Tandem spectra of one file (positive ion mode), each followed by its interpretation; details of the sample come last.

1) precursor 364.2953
364.296: 999 <C21H38N3O2+ precursor>
318.290: 659 <C20H36N3+ (CH2O2 lost)>
291.279: 543
320.306: 201
95.061: 89 <C5H7N2+>
303.279: 48
318.328: 33
319.275: 31 <C20H35N2O+ (CH3NO lost)>
184.073: 28
329.260: 25
83.061: 20
Best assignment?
Composition C21H38N3O2+; not identified further. Confidence 0.96. Elutes at 12.9 min.
Structure candidates for C21H37N3O2 [M+H]+, most likely first: CCCCCCCCCCCCCCC1NC(C(=O)O)Cc2[nH]cnc21 (in silico) (0.14); other (0.86)

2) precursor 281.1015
119.049: 999 <C8H7O+>
97.029: 166 <C5H5O2+>
137.060: 47 <C8H9O2+>
85.029: 43 <C4H5O2+>
127.039: 42 <C6H7O3+>
99.044: 39
69.034: 34
Which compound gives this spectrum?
Composition C14H17O6+; not identified further. Confidence 0.95. Elutes at 12.7 min.

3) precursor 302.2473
302.248: 999 <C20H32NO+ precursor>
124.076: 361 <C7H10NO+>
98.060: 276 <C5H8NO+>
67.055: 136 <C5H7+>
91.055: 124 <C7H7+>
81.070: 116 <C6H9+>
119.086: 111 <C9H11+>
105.070: 107 <C8H9+>
93.070: 104 <C7H9+>
133.101: 92 <C10H13+>
72.045: 83 <C3H6NO+>
95.086: 82 <C7H11+>
79.055: 71 <C6H7+>
147.117: 61 <C11H15+>
69.071: 61 <C5H9+>
107.086: 60 <C8H11+>
86.061: 57 <C4H8NO+>
55.055: 44 <C4H7+>
What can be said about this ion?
Composition C20H32NO+; not identified further. Confidence 0.98. Elutes at 13.5 min.

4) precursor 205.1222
131.086: 999 <C10H11+ (C3H6O2 lost)>
173.096: 425 <C12H13O+ (CH4O lost)>
145.101: 312 <C11H13+ (C2H4O2 lost)>
205.122: 220 <C13H17O2+ precursor>
113.964: 173
84.960: 79
129.070: 69 <C10H9+ (C3H8O2 lost)>
199.055: 50
91.055: 49 <C7H7+>
169.834: 45
198.809: 41
52.057: 31
Which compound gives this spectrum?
Composition C13H17O2+; not identified further. Confidence 1.00. Elutes at 12.8 min.

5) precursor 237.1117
237.112: 999 <C13H17O4+ precursor>
205.086: 963 <C12H13O3+ (CH4O lost)>
177.091: 166 <C11H13O2+ (C2H4O2 lost)>
173.060: 128 <C11H9O2+ (C2H8O2 lost)>
204.078: 118
195.102: 89 <C11H15O3+ (C2H2O lost)>
222.088: 75
163.075: 73 <C10H11O2+ (C3H6O2 lost)>
190.062: 65
149.096: 62 <C10H13O+ (C3H4O3 lost)>
179.143: 58
121.065: 49 <C8H9O+>
137.096: 49 <C9H13O+>
187.075: 42 <C12H11O2+ (CH6O2 lost)>
161.132: 41
121.102: 41 <C9H13+>
177.164: 40
109.101: 40 <C8H13+>
Annotation?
Composition C13H17O4+; not identified further. Confidence 1.00. Elutes at 12.8 min.

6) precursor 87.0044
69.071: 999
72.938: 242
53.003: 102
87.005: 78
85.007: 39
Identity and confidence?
Unknown. Elutes at 13.2 min.

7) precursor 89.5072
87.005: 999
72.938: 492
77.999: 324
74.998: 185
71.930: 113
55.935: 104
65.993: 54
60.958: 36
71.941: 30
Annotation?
No confident match or formula. Elutes at 13.1 min.

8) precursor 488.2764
184.073: 999 <C5H15NO4P+>
104.107: 561 <C5H14NO+>
86.097: 124 <C5H12N+>
125.000: 48 <C2H6O4P+>
60.082: 34
Which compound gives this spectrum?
Fragments are those of a lysophosphatidylcholine. Mass fits LPC 16:4, C24H42NO7P, as [M+H]+. Elutes at 13.1 min.

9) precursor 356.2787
85.029: 999 <C4H5O2+>
356.279: 253 <C20H38NO4+ precursor>
60.081: 150 <C3H10N+>
157.050: 103 <C7H9O4+>
195.174: 67 <C13H23O+>
177.164: 51 <C13H21+>
121.101: 36
97.065: 31
Annotation?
Fragments are those of a acylcarnitine. Mass fits CAR 13:1, C20H37NO4, as [M+H]+. Double-bond position and branching are not determined. Elutes at 13.5 min.

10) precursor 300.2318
300.232: 999 <C20H30NO+ precursor>
124.076: 504 <C7H10NO+>
98.060: 435 <C5H8NO+>
67.055: 227 <C5H7+>
91.055: 210 <C7H7+>
93.070: 205 <C7H9+>
79.055: 186 <C6H7+>
81.070: 167 <C6H9+>
95.086: 158 <C7H11+>
105.070: 152 <C8H9+>
107.086: 135 <C8H11+>
145.101: 112 <C11H13+>
119.086: 110 <C9H11+>
133.101: 108 <C10H13+>
72.045: 105 <C3H6NO+>
131.086: 91 <C10H11+>
117.070: 75 <C9H9+>
138.091: 74 <C8H12NO+>
Best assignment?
Composition C20H30NO+; not identified further. Confidence 0.93. Elutes at 13.3 min.

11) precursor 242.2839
242.284: 999 <C16H36N+ precursor>
71.086: 224 <C5H11+>
57.071: 182 <C4H9+>
130.159: 122 <C8H20N+>
What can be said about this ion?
Composition C16H36N+; not identified further. Likely class: Organonitrogen compounds. Confidence 1.00. Elutes at 13.3 min.

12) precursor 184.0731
184.073: 999 <C5H15NO4P+ precursor>
86.097: 417 <C5H12N+ (H3PO4 lost)>
125.000: 242 <C2H6O4P+ (C3H9N lost)>
60.081: 60 <C3H10N+ protonated trimethylamine>
134.011: 31
121.164: 27
133.915: 26
77.919: 23
87.118: 21
What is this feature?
C5H15NO4P, seen as [M]+; assigned to Phosphocholine, C[N+](C)(C)CCOP(=O)([O-])O. Confidence 0.94. Elutes at 12.8 min.
Structure candidates for C5H14NO4P [M]+, most likely first: Phosphocholine, C[N+](C)(C)CCOP(=O)([O-])O (0.94); other (0.06)

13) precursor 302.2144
151.148: 999 <C11H19+>
95.086: 680 <C7H11+>
175.148: 531 <C13H19+>
81.070: 439 <C6H9+>
109.101: 394 <C8H13+>
193.159: 260 <C13H21O+>
119.086: 219 <C9H11+>
67.055: 190 <C5H7+>
69.070: 175 <C5H9+>
133.101: 172 <C10H13+>
183.121: 141 <C11H19S+>
149.132: 140 <C11H17+>
242.249: 138 <C15H32NO+ (COS lost)>
123.080: 126 <C8H11O+>
83.086: 107 <C6H11+>
92.038: 105
147.118: 100 <C11H15+>
55.055: 91 <C4H7+>
Which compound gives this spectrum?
Ion formula probably C16H32NO2S+. Confidence 0.76. Elutes at 13.3 min.

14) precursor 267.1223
121.065: 999 <C8H9O+>
69.034: 542 <C4H5O+>
83.050: 236 <C5H7O+>
57.034: 227 <C3H5O+>
93.070: 214 <C7H9+>
61.029: 176 <C2H5O2+>
85.029: 173 <C4H5O2+>
111.045: 138 <C6H7O2+>
91.039: 130 <C3H7O3+>
129.054: 111 <C6H9O3+>
105.070: 86 <C8H9+>
81.034: 70 <C5H5O+>
99.045: 54 <C5H7O2+>
147.066: 48 <C6H11O4+>
55.055: 43 <C4H7+>
73.029: 41 <C3H5O2+>
71.050: 36
Identity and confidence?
Composition C14H19O5+; not identified further. Confidence 1.00. Elutes at 12.7 min.
Structure candidates for C14H20O6 [M+H-H2O]+, most likely first: Cc1ccc(C2OC(CO)C(O)C(C(O)CO)O2)cc1 (0.05); Cc1ccc(C2OCC(O)C(C(O)C(O)CO)O2)cc1 (0.05); other (0.90)

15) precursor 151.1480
151.148: 999 <C11H19+ precursor>
109.102: 589 <C8H13+ (C3H6 lost)>
95.086: 401 <C7H11+ (C4H8 lost)>
57.071: 257 <C4H9+ (C7H10 lost)>
123.117: 89 <C9H15+ (C2H4 lost)>
81.070: 86 <C6H9+ (C5H10 lost)>
67.055: 65 <C5H7+ (C6H12 lost)>
105.070: 45
91.055: 38
109.065: 34
95.049: 29
133.101: 26
81.034: 25
69.070: 22
93.070: 21
121.102: 20
What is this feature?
Composition C11H19+; not identified further. Confidence 1.00. Elutes at 13.0 min.

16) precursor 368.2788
85.029: 999 <C4H5O2+>
368.280: 167 <C21H38NO4+ precursor>
60.082: 145 <C3H10N+>
189.164: 61 <C14H21+>
104.107: 58 <C5H14NO+>
184.074: 57
95.086: 41 <C7H11+>
144.101: 39
123.117: 38
109.102: 36
81.070: 33
What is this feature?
Composition C21H38NO4+; not identified further. Confidence 1.00. Elutes at 13.5 min.

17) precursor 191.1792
135.117: 999 <C10H15+ (C4H8 lost)>
191.180: 432 <C14H23+ precursor>
121.101: 307 <C9H13+ (C5H10 lost)>
83.086: 195 <C6H11+>
149.133: 145 <C11H17+ (C3H6 lost)>
107.086: 128 <C8H11+ (C6H12 lost)>
109.101: 74 <C8H13+ (C6H10 lost)>
95.086: 66 <C7H11+ (C7H12 lost)>
93.070: 50 <C7H9+ (C7H14 lost)>
97.102: 48 <C7H13+ (C7H10 lost)>
55.055: 46 <C4H7+>
69.071: 44 <C5H9+>
81.070: 39
123.117: 35
Identity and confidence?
Composition C14H23+; not identified further. Confidence 1.00. Elutes at 13.4 min.

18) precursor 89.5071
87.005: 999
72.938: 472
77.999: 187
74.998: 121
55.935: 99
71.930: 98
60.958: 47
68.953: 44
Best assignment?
No annotation. Elutes at 13.6 min.

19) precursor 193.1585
193.159: 999 <C13H21O+ precursor>
135.117: 717 <C10H15+ (C3H6O lost)>
175.148: 626 <C13H19+ (H2O lost)>
133.101: 247 <C10H13+ (C3H8O lost)>
119.086: 165 <C9H11+ (C4H10O lost)>
137.096: 164 <C9H13O+ (C4H8 lost)>
95.086: 158 <C7H11+ (C6H10O lost)>
123.080: 139 <C8H11O+ (C5H10 lost)>
107.086: 112 <C8H11+ (C5H10O lost)>
81.070: 93 <C6H9+>
93.070: 83 <C7H9+>
69.070: 79 <C5H9+>
109.101: 72 <C8H13+ (C5H8O lost)>
123.117: 59 <C9H15+ (C4H6O lost)>
71.050: 55 <C4H7O+>
109.065: 51 <C7H9O+ (C6H12 lost)>
91.055: 50 <C7H7+>
121.101: 50 <C9H13+ (C4H8O lost)>
Best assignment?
Composition C13H21O+; not identified further. Likely class: Prenol lipids. Confidence 1.00. Elutes at 13.0 min.
Structure candidates, most likely first: Ionone, CC(=O)C=CC1C(C)=CCCC1(C)C as [M+H]+ (0.08); 4-(6,6-dimethyl-2-bicyclo[3.1.1]hept-2-enyl)butan-2-one, CC(=O)CCC1=CCC2CC1C2(C)C as [M+H]+ (0.03); C=C1CCC(O)C(C)(C)C1CCC(C)=O as [M+H-H2O]+ (0.03); other (0.86)

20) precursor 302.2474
302.248: 999 <C20H32NO+ precursor>
98.060: 199 <C5H8NO+>
67.055: 122 <C5H7+>
81.070: 112 <C6H9+>
93.070: 106 <C7H9+>
95.086: 101 <C7H11+>
79.055: 76 <C6H7+>
107.086: 67 <C8H11+>
133.101: 53 <C10H13+>
91.055: 42 <C7H7+>
121.101: 40 <C9H13+>
119.086: 40 <C9H11+>
135.117: 38 <C10H15+>
69.071: 37 <C5H9+>
105.070: 37 <C8H9+>
55.055: 36 <C4H7+>
147.117: 33 <C11H15+>
109.101: 30 <C8H13+>
What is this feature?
Composition C20H32NO+; not identified further. Confidence 0.98. Elutes at 13.0 min.

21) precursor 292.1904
292.191: 999 <C17H26NO3+ precursor>
168.066: 686 <C8H10NO3+>
140.070: 198 <C7H10NO2+>
151.112: 145 <C10H15O+>
246.185: 94
81.070: 83 <C6H9+>
264.197: 71 <C16H26NO2+ (CO lost)>
67.055: 64 <C5H7+>
142.086: 64 <C7H12NO2+>
81.034: 55 <C5H5O+>
95.050: 51 <C6H7O+>
109.102: 45 <C8H13+>
166.179: 42
79.055: 38 <C6H7+>
83.050: 34 <C5H7O+>
Identity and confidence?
Composition C17H26NO3+; not identified further. Confidence 0.97. Elutes at 13.1 min.
Structure candidates for C17H25NO3 [M+H]+, most likely first: CCCCCC=CC=CC(O)=C1C(=O)C(CC)N(C)C1=O (in silico) (0.10); other (0.90)

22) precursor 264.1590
142.050: 999 <C6H8NO3+>
96.045: 652 <C5H6NO+>
107.086: 283 <C8H11+>
264.159: 244 <C15H22NO3+ precursor>
79.055: 188 <C6H7+>
114.055: 168 <C5H8NO2+>
93.070: 168 <C7H9+>
121.101: 116 <C9H13+>
109.065: 68 <C7H9O+>
218.154: 61 <C14H20NO+ (CH2O2 lost)>
149.096: 59 <C10H13O+>
81.071: 49 <C6H9+>
182.118: 47 <C10H16NO2+ (C5H6O lost)>
194.081: 46 <C10H12NO3+ (C5H10 lost)>
196.097: 45 <C10H14NO3+ (C5H8 lost)>
91.055: 43 <C7H7+>
107.050: 43 <C7H7O+>
105.070: 43 <C8H9+>
Annotation?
Composition C15H22NO3+; not identified further. Likely class: Carboxylic acids and derivatives. Confidence 1.00. Elutes at 12.8 min.

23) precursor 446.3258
351.268: 999 <C25H35O+ (C2H9NO3 lost)>
353.284: 934 <C25H37O+ (C2H7NO3 lost)>
446.326: 598 <C27H44NO4+ precursor>
428.316: 538 <C27H42NO3+ (H2O lost)>
95.086: 485 <C7H11+>
60.045: 421 <C2H6NO+>
239.142: 392
81.070: 387 <C6H9+>
381.278: 378
400.321: 334
193.194: 329
410.307: 289 <C27H40NO2+ (2 H2O lost)>
369.278: 278
387.290: 249 <C25H39O3+ (C2H5NO lost)>
195.003: 206
109.102: 203 <C8H13+>
93.070: 195 <C7H9+>
69.071: 190 <C5H9+>
Best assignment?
Composition C27H44NO4+; not identified further. Confidence 0.94. Elutes at 12.8 min.

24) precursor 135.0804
107.086: 999 <C8H11+ (CO lost)>
135.081: 497 <C9H11O+ precursor>
93.070: 390 <C7H9+ (C2H2O lost)>
79.055: 365 <C6H7+ (C3H4O lost)>
91.054: 254 <C7H7+ (C2H4O lost)>
105.070: 170 <C8H9+ (CH2O lost)>
117.070: 164 <C9H9+ (H2O lost)>
109.065: 103 <C7H9O+ (C2H2 lost)>
69.034: 100 <C4H5O+ (C5H6 lost)>
55.019: 93 <C3H3O+ (C6H8 lost)>
115.055: 89
67.055: 71 <C5H7+ (C4H4O lost)>
92.037: 62
55.055: 50 <C4H7+ (C5H4O lost)>
91.050: 44
95.050: 38
107.050: 38
112.871: 35
Which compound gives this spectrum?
Composition C9H11O+; not identified further. Confidence 1.00. Elutes at 12.8 min.

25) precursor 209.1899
209.190: 999 <C14H25O+ precursor>
135.117: 210 <C10H15+ (C4H10O lost)>
85.102: 189 <C6H13+>
125.096: 164 <C8H13O+ (C6H12 lost)>
153.127: 156 <C10H17O+ (C4H8 lost)>
95.086: 130 <C7H11+>
83.086: 124 <C6H11+>
57.071: 90 <C4H9+>
107.086: 88 <C8H11+>
109.102: 76 <C8H13+>
167.143: 61 <C11H19O+ (C3H6 lost)>
121.101: 57 <C9H13+ (C5H12O lost)>
191.179: 53 <C14H23+ (H2O lost)>
111.080: 52 <C7H11O+ (C7H14 lost)>
93.070: 33 <C7H9+>
81.070: 29 <C6H9+>
97.102: 26 <C7H13+>
69.070: 25 <C5H9+>
What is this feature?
Composition C14H25O+; not identified further. Confidence 1.00. Elutes at 13.4 min.
Structure candidates for C14H26O2 [M+H-H2O]+, most likely first: 2,4,7,9-Tetramethyl-5-decyne-4,7-diol, CC(C)CC(C)(O)C#CC(C)(O)CC(C)C (0.30); other (0.70)

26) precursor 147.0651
69.034: 999 <C4H5O+ (C2H6O3 lost)>
119.086: 219
123.965: 213
85.029: 206 <C4H5O2+ (C2H6O2 lost)>
91.054: 168
124.015: 126
147.065: 120 <C6H11O4+ precursor>
105.070: 111
55.055: 101 <C4H7+ (C2H4O4 lost)>
83.050: 99 <C5H7O+ (CH2O2 + H2O lost)>
71.050: 88 <C4H7O+ (C2H4O3 lost)>
111.045: 71 <C6H7O2+ (2 H2O lost)>
129.070: 57
81.034: 54 <C5H5O+ (CH6O3 lost)>
61.029: 47 <C2H5O2+ (C4H6O2 lost)>
55.019: 44 <C3H3O+ (C3H8O3 lost)>
57.034: 44 <C3H5O+ (C3H6O3 lost)>
129.055: 41 <C6H9O3+ (H2O lost)>
Annotation?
Composition C6H11O4+; not identified further. Likely class: Organooxygen compounds. Confidence 1.00. Elutes at 12.8 min.
Structure candidates, most likely first: Arabino-2-deoxyhexose, OCC1OC(O)CC(O)C1O as [M+H-H2O]+ (0.21); Isosorbide, OC1COC2C(O)COC12 as [M+H]+ (0.19); 2-[(1R)-1,2-dihydroxyethyl]oxolane-3,4-diol, OCC(O)C1OCC(O)C1O as [M+H-H2O]+ (0.13); 1,5-anhydro-glucitol, OCC1OCC(O)C(O)C1O as [M+H-H2O]+ (0.10); 2-deoxyglucose, O=CCC(O)C(O)C(O)CO as [M+H-H2O]+ (0.03); other (0.34)

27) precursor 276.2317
276.232: 999 <C18H30NO+ precursor>
98.061: 155 <C5H8NO+>
81.071: 111 <C6H9+>
107.086: 86 <C8H11+>
93.070: 85 <C7H9+>
121.101: 49 <C9H13+>
91.055: 45 <C7H7+>
176.148: 44
79.055: 43 <C6H7+>
146.181: 40
115.976: 39
124.076: 39 <C7H10NO+>
Annotation?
Composition C18H30NO+; not identified further. Confidence 0.96. Elutes at 13.2 min.

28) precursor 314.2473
314.248: 999 <C21H32NO+ precursor>
98.060: 325 <C5H8NO+>
81.070: 155 <C6H9+>
91.055: 153 <C7H7+>
79.055: 140 <C6H7+>
67.055: 132 <C5H7+>
93.071: 117 <C7H9+>
119.086: 105 <C9H11+>
105.070: 95 <C8H9+>
95.086: 86 <C7H11+>
121.101: 72 <C9H13+>
133.101: 68 <C10H13+>
138.091: 66 <C8H12NO+>
152.107: 61 <C9H14NO+>
107.086: 54 <C8H11+>
166.123: 53 <C10H16NO+>
55.055: 48 <C4H7+>
86.061: 46 <C4H8NO+>
Identity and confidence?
Composition C21H32NO+; not identified further. Confidence 0.91. Elutes at 13.0 min.

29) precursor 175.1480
175.148: 999 <C13H19+ precursor>
133.101: 335 <C10H13+ (C3H6 lost)>
119.086: 274 <C9H11+ (C4H8 lost)>
98.985: 199
105.070: 135 <C8H9+ (C5H10 lost)>
147.117: 84 <C11H15+ (C2H4 lost)>
81.071: 74 <C6H9+ (C7H10 lost)>
95.086: 62 <C7H11+ (C6H8 lost)>
131.085: 58 <C10H11+ (C3H8 lost)>
69.071: 35 <C5H9+>
107.086: 30 <C8H11+ (C5H8 lost)>
133.928: 24
93.070: 23 <C7H9+ (C6H10 lost)>
91.054: 23 <C7H7+ (C6H12 lost)>
55.055: 17 <C4H7+>
151.938: 16
70.066: 14
81.960: 11
Identity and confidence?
Composition C13H19+; not identified further. Confidence 0.98. Elutes at 13.0 min.

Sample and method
Sample origin: Caenorhabditis elegans
Mass spectrometer: Q Exactive HF
Sample metadata: method: MS2 acquisition: top5; genotype: wild type (N2); material: worm body (endo-metabolome)
Data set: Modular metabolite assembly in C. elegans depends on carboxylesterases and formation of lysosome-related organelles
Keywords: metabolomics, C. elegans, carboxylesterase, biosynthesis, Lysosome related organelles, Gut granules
